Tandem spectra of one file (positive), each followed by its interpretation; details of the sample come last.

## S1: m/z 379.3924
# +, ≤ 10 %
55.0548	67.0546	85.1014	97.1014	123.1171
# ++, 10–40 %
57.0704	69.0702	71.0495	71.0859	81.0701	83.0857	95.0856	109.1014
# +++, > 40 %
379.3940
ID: Ion formula C26H51O+; adduct and structure open. Retention 7.2 min.
Structure candidates for C26H50O [M+H]+, most likely first: hexacos-3-en-2-one, CCCCCCCCCCCCCCCCCCCCCCC=CC(C)=O (0.42); not listed (0.58)
Fragment ions: 379.3940 C26H51O+ precursor; 123.1171 C9H15+; 109.1014 C8H13+; 97.1014 C7H13+; 95.0856 C7H11+; 85.1014 C6H13+; 83.0857 C6H11+; 81.0701 C6H9+; 71.0859 C5H11+; 71.0495 C4H7O+; 69.0702 C5H9+; 67.0546 C5H7+; 57.0704 C4H9+; 55.0548 C4H7+

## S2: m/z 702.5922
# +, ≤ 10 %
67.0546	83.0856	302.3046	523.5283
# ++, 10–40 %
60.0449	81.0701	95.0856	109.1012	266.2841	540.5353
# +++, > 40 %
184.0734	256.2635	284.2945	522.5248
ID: Tentative: HexCer 34:0;O2 (C40H79NO8, [M+H]+). Retention 6.9 min.
Fragment ions: 522.5248 C34H68NO2+; 302.3046 C18H40NO2+; 284.2945 C18H38NO+; 266.2841 C18H36N+; 256.2635 C16H34NO+; 184.0734 C9H12O4+•; 95.0856 C7H11+

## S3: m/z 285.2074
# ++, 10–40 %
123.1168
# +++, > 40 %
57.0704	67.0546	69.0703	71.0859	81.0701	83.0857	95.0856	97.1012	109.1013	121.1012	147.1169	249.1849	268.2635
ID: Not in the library, but it fragments like Nephrosteranic acid (CCCCCCCCCCCC1OC(=O)C(C)C1C(=O)O) offset by -14.0157 = -CH2. So [M+H]+ of C16H28O4. The link is tentative. Retention 4.9 min.
Fragment ions: 249.1849 C16H25O2+; 147.1169 C11H15+; 123.1168 C9H15+; 109.1013 C8H13+; 97.1012 C7H13+; 95.0856 C7H11+; 83.0857 C6H11+; 81.0701 C6H9+; 71.0859 C5H11+; 69.0703 C5H9+; 67.0546 C5H7+; 57.0704 C4H9+

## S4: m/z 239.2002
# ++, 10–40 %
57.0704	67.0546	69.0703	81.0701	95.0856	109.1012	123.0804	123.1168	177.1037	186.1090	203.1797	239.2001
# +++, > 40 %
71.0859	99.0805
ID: Ion formula C15H27O2+; adduct and structure open. Retention 4.7 min.
Fragment ions: 239.2001 C15H27O2+ precursor; 203.1797 C15H23+; 123.1168 C9H15+; 109.1012 C8H13+; 99.0805 C6H11O+; 95.0856 C7H11+; 81.0701 C6H9+; 71.0859 C5H11+; 69.0703 C5H9+; 67.0546 C5H7+; 57.0704 C4H9+

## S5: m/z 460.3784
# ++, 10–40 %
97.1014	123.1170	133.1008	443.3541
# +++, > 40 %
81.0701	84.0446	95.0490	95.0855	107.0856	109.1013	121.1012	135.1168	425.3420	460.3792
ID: Best ion formula, uncertain: C29H50NO3+. Retention 5.9 min.
Fragment ions: 460.3792 C29H50NO3+ precursor; 443.3541 C29H47O3+; 425.3420 C29H45O2+; 135.1168 C10H15+; 123.1170 C9H15+; 109.1013 C8H13+; 107.0856 C8H11+; 97.1014 C7H13+; 95.0855 C7H11+; 95.0490 C6H7O+; 81.0701 C6H9+

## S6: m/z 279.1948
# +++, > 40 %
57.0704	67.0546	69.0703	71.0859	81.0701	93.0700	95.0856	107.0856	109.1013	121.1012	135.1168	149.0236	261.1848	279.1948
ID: Level 3: related to FA 18:4, with +O -CH2 (+1.9793 Da). That gives C17H26O3 ([M+H]+). The scaffold is a hypothesis. Retention 4.7 min.
Fragment ions: 279.1948 C17H27O3+ precursor; 261.1848 C17H25O2+; 135.1168 C10H15+; 109.1013 C8H13+; 107.0856 C8H11+; 95.0856 C7H11+; 93.0700 C7H9+; 81.0701 C6H9+; 71.0859 C5H11+; 69.0703 C5H9+; 67.0546 C5H7+; 57.0704 C4H9+

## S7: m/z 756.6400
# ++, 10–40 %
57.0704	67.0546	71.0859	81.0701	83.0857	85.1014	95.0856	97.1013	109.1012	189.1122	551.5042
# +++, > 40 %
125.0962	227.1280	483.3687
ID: C44H86NO8+; most likely C44H82O8 as [M+NH4]+. No structure assigned. Retention 7.0 min.
Structure candidates for C44H82O8 [M+NH4]+, most likely first: CCCCCCCCCCCCCCCC(=O)OCC(COC(=O)CCCCCCCCCCCCCCC)OC(=O)CC(C)CCC(C)C(=O)O (0.05); not listed (0.95)
Fragment ions: 551.5042 C35H67O4+; 483.3687 C28H51O6+; 227.1280 C12H19O4+; 189.1122 C9H17O4+; 109.1012 C8H13+; 97.1013 C7H13+; 95.0856 C7H11+; 85.1014 C6H13+; 83.0857 C6H11+; 81.0701 C6H9+; 71.0859 C5H11+; 67.0546 C5H7+; 57.0704 C4H9+

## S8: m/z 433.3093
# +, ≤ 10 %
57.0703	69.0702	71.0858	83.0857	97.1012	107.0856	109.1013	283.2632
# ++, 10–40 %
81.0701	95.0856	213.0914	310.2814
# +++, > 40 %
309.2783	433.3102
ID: Ion formula C28H42NaO2+; adduct and structure open. This ion alone may not settle the call. Retention 5.8 min.
Fragment ions: 433.3102 C28H42NaO2+ precursor; 283.2632 C18H35O2+; 213.0914 C14H13O2+; 109.1013 C8H13+; 107.0856 C8H11+; 97.1012 C7H13+; 95.0856 C7H11+; 83.0857 C6H11+; 81.0701 C6H9+; 71.0858 C5H11+; 69.0702 C5H9+; 57.0703 C4H9+

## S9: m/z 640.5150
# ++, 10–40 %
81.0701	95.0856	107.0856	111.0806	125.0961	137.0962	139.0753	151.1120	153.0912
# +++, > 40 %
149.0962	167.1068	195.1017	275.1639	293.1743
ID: Best ion formula, uncertain: C37H70NO7+. This ion alone may not settle the call. Retention 7.1 min.
Fragment ions: 293.1743 C17H25O4+; 275.1639 C17H23O3+; 195.1017 C11H15O3+; 167.1068 C10H15O2+; 153.0912 C9H13O2+; 151.1120 C10H15O+; 149.0962 C10H13O+; 139.0753 C8H11O2+; 137.0962 C9H13O+; 111.0806 C7H11O+; 107.0856 C8H11+; 95.0856 C7H11+; 81.0701 C6H9+

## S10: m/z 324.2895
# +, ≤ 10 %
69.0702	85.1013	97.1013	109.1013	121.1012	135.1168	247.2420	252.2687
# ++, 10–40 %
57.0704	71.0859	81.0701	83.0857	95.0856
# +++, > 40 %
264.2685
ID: Ion formula C20H38NO2+; adduct and structure open. Likely class: Sphingolipids. Retention 5.4 min.
Fragment ions: 264.2685 C18H34N+; 252.2687 C17H34N+; 247.2420 C18H31+; 135.1168 C10H15+; 109.1013 C8H13+; 97.1013 C7H13+; 95.0856 C7H11+; 85.1013 C6H13+; 83.0857 C6H11+; 81.0701 C6H9+; 71.0859 C5H11+; 69.0702 C5H9+; 57.0704 C4H9+

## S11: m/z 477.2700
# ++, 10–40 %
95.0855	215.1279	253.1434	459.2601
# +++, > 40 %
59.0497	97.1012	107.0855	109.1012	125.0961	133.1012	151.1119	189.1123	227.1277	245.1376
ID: Best ion formula, uncertain: C23H41O10+. This ion alone may not settle the call. Retention 3.9 min.
Fragment ions: 459.2601 C23H39O9+; 253.1434 C14H21O4+; 245.1376 C12H21O5+; 227.1277 C12H19O4+; 215.1279 C11H19O4+; 189.1123 C9H17O4+; 151.1119 C10H15O+; 109.1012 C8H13+; 107.0855 C8H11+; 97.1012 C7H13+; 95.0855 C7H11+; 59.0497 C3H7O+

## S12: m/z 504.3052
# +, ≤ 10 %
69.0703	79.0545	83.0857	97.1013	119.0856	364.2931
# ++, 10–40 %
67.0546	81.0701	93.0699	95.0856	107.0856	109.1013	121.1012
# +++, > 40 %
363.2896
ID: Ion formula C25H47NO7P+; adduct and structure open. Retention 5.1 min.
Fragment ions: 363.2896 C23H39O3+; 119.0856 C9H11+; 109.1013 C8H13+; 107.0856 C8H11+; 97.1013 C7H13+; 95.0856 C7H11+; 93.0699 C7H9+; 83.0857 C6H11+; 81.0701 C6H9+; 79.0545 C6H7+; 69.0703 C5H9+; 67.0546 C5H7+

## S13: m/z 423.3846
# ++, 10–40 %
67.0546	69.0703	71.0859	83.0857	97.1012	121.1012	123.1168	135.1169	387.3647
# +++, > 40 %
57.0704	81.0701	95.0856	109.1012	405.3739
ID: Ion formula C27H51O3+; adduct and structure open. Retention 5.8 min.
Fragment ions: 405.3739 C27H49O2+; 387.3647 C27H47O+; 135.1169 C10H15+; 123.1168 C9H15+; 109.1012 C8H13+; 97.1012 C7H13+; 95.0856 C7H11+; 83.0857 C6H11+; 81.0701 C6H9+; 71.0859 C5H11+; 69.0703 C5H9+; 67.0546 C5H7+; 57.0704 C4H9+

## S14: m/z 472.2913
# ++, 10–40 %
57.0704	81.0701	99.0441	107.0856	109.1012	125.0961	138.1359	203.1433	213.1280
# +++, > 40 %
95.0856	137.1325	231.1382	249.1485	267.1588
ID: C24H42NO8+; most likely C24H38O8 as [M+NH4]+. No structure assigned. Retention 4.3 min.
Fragment ions: 267.1588 C15H23O4+; 249.1485 C15H21O3+; 231.1382 C15H19O2+; 213.1280 C15H17O+; 203.1433 C14H19O+; 137.1325 C10H17+; 109.1012 C8H13+; 107.0856 C8H11+; 99.0441 C5H7O2+; 95.0856 C7H11+; 81.0701 C6H9+; 57.0704 C4H9+

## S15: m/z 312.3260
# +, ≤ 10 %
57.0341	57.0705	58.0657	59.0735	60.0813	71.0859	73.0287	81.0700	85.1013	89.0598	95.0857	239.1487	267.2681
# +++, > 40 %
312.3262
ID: C20H42NO+; most likely C20H42NO as [M]+. No structure assigned. Retention 6.8 min.
Structure candidates for C20H42NO [M]+, most likely first: CCCCCCCCCCCCCCCC(=O)C[N+](C)(C)C (in silico) (0.12); CCCCCCCCCCCCCCC(=O)CC[N+](C)(C)C (in silico) (0.08); not listed (0.80)
Fragment ions: 312.3262 C20H42NO+ precursor; 267.2681 C18H35O+; 95.0857 C7H11+; 85.1013 C6H13+; 81.0700 C6H9+; 71.0859 C5H11+; 60.0813 C3H10N+; 58.0657 C3H8N+; 57.0705 C4H9+; 57.0341 C3H5O+

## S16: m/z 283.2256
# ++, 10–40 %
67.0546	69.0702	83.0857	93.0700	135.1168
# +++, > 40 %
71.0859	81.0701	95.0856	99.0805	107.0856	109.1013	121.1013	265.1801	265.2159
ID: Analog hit: FA 16:1 | [M+H-H2O]+ | delta +46.0055 | +CH2O2. That gives C17H31O3+. The formula is firmer than the structure. Retention 4.6 min.
Fragment ions: 265.2159 C17H29O2+; 135.1168 C10H15+; 109.1013 C8H13+; 107.0856 C8H11+; 99.0805 C6H11O+; 95.0856 C7H11+; 93.0700 C7H9+; 83.0857 C6H11+; 81.0701 C6H9+; 71.0859 C5H11+; 69.0702 C5H9+; 67.0546 C5H7+

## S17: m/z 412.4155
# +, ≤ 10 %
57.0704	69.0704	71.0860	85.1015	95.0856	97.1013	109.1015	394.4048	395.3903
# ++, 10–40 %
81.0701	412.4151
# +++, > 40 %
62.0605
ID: NAE 24:0, C26H53NO2, [M+H]+; N-acylethanolamine by its class-specific fragments. Retention 7.0 min.
Fragment ions: 412.4151 C26H54NO2+ precursor; 395.3903 C26H51O2+; 109.1015 C8H13+; 95.0856 C7H11+; 85.1015 C6H13+; 81.0701 C6H9+; 71.0860 C5H11+; 69.0704 C5H9+; 62.0605 C2H8NO+; 57.0704 C4H9+

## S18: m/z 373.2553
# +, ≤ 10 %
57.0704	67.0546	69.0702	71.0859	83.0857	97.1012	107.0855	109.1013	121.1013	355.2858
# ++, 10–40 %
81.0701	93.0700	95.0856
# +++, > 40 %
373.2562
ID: C18H38NaO6+; most likely C18H38O6 as [M+Na]+. No structure assigned. Likely class: Organooxygen compounds. This ion alone may not settle the call. Retention 4.8 min.
Fragment ions: 373.2562 C18H38NaO6+ precursor; 109.1013 C8H13+; 107.0855 C8H11+; 97.1012 C7H13+; 95.0856 C7H11+; 93.0700 C7H9+; 83.0857 C6H11+; 81.0701 C6H9+; 71.0859 C5H11+; 69.0702 C5H9+; 67.0546 C5H7+; 57.0704 C4H9+

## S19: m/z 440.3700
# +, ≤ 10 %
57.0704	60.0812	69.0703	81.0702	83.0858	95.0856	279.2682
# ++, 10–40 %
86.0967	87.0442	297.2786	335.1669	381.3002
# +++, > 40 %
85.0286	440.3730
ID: Ion formula C26H50NO4+; adduct and structure open. Retention 7.7 min.
Fragment ions: 440.3730 C26H50NO4+ precursor; 381.3002 C23H41O4+; 297.2786 C19H37O2+; 279.2682 C19H35O+; 95.0856 C7H11+; 87.0442 C4H7O2+; 86.0967 C5H12N+; 85.0286 C4H5O2+; 83.0858 C6H11+; 81.0702 C6H9+; 69.0703 C5H9+; 60.0812 C3H10N+; 57.0704 C4H9+

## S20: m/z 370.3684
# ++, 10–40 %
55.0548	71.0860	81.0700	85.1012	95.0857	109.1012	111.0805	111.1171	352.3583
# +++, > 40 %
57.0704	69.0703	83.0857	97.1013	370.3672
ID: Ion formula C23H48NO2+; adduct and structure open. Likely class: Fatty Acyls. Retention 6.4 min.
Fragment ions: 370.3672 C23H48NO2+ precursor; 352.3583 C23H46NO+; 111.1171 C8H15+; 111.0805 C7H11O+; 109.1012 C8H13+; 97.1013 C7H13+; 95.0857 C7H11+; 85.1012 C6H13+; 83.0857 C6H11+; 81.0700 C6H9+; 71.0860 C5H11+; 69.0703 C5H9+; 57.0704 C4H9+; 55.0548 C4H7+

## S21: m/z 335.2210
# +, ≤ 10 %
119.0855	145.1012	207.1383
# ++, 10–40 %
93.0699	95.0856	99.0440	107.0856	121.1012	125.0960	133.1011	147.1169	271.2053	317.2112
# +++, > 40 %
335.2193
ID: Level 3: related to the [M+H-H2O]+ ion of Dihydroartemisinin, CC1CCC2C(C)C(O)OC3OC4(C)CCC1C32OO4, with +C5H8 (+68.0626 Da). That gives C20H31O4+. Treat the relationship as a lead only. Retention 3.9 min.
Fragment ions: 335.2193 C20H31O4+ precursor; 317.2112 C20H29O3+; 271.2053 C19H27O+; 207.1383 C13H19O2+; 147.1169 C11H15+; 145.1012 C11H13+; 119.0855 C9H11+; 107.0856 C8H11+; 95.0856 C7H11+; 93.0699 C7H9+

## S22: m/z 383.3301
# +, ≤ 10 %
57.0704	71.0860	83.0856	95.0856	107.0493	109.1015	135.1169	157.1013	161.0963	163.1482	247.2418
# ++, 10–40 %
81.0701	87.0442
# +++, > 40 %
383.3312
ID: Ion formula C27H43O+; adduct and structure open. Retention 6.8 min.
Structure candidates for C27H42O [M+H]+, most likely first: 3,5-cholestadien-7-one, CC(C)CCCC(C)C1CCC2C3C(=O)C=C4C=CCCC4(C)C3CCC12C (0.21); Cholest-4,6-Dien-3-One, CC(C)CCCC(C)C1CCC2C3C=CC4=CC(=O)CCC4(C)C3CCC12C (0.10); not listed (0.69)
Fragment ions: 383.3312 C27H43O+ precursor; 247.2418 C18H31+; 163.1482 C12H19+; 161.0963 C11H13O+; 157.1013 C12H13+; 135.1169 C10H15+; 109.1015 C8H13+; 107.0493 C7H7O+; 95.0856 C7H11+; 83.0856 C6H11+; 81.0701 C6H9+; 71.0860 C5H11+; 57.0704 C4H9+

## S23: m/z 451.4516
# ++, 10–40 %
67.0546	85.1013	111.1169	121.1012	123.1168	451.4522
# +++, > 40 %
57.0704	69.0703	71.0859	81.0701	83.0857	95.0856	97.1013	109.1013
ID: Level 4: C30H59O2+. Retention 6.4 min.
Fragment ions: 451.4522 C30H59O2+ precursor; 123.1168 C9H15+; 111.1169 C8H15+; 109.1013 C8H13+; 97.1013 C7H13+; 95.0856 C7H11+; 85.1013 C6H13+; 83.0857 C6H11+; 81.0701 C6H9+; 71.0859 C5H11+; 69.0703 C5H9+; 67.0546 C5H7+; 57.0704 C4H9+

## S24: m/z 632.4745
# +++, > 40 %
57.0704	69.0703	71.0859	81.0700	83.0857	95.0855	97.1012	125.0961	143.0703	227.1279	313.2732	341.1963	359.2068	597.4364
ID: Ion formula C34H66NO9+; adduct and structure open. Retention 5.9 min.
Fragment ions: 597.4364 C34H61O8+; 359.2068 C18H31O7+; 341.1963 C18H29O6+; 313.2732 C19H37O3+; 227.1279 C12H19O4+; 143.0703 C7H11O3+; 97.1012 C7H13+; 95.0855 C7H11+; 83.0857 C6H11+; 81.0700 C6H9+; 71.0859 C5H11+; 69.0703 C5H9+; 57.0704 C4H9+

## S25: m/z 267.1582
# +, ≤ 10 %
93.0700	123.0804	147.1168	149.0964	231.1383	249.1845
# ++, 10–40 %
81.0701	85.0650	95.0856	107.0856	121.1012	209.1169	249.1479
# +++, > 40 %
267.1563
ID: Unassigned. Retention 3.8 min.

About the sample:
Source: Homo sapiens
MS platform: Q Exactive
Clinical group: healthy
Method: C18 positive ESI, Q Exactive
Extract: ethanol-water (9:1)
Material: oral cavity
Data set: Amerindians UrbanizationGradient
MassIVE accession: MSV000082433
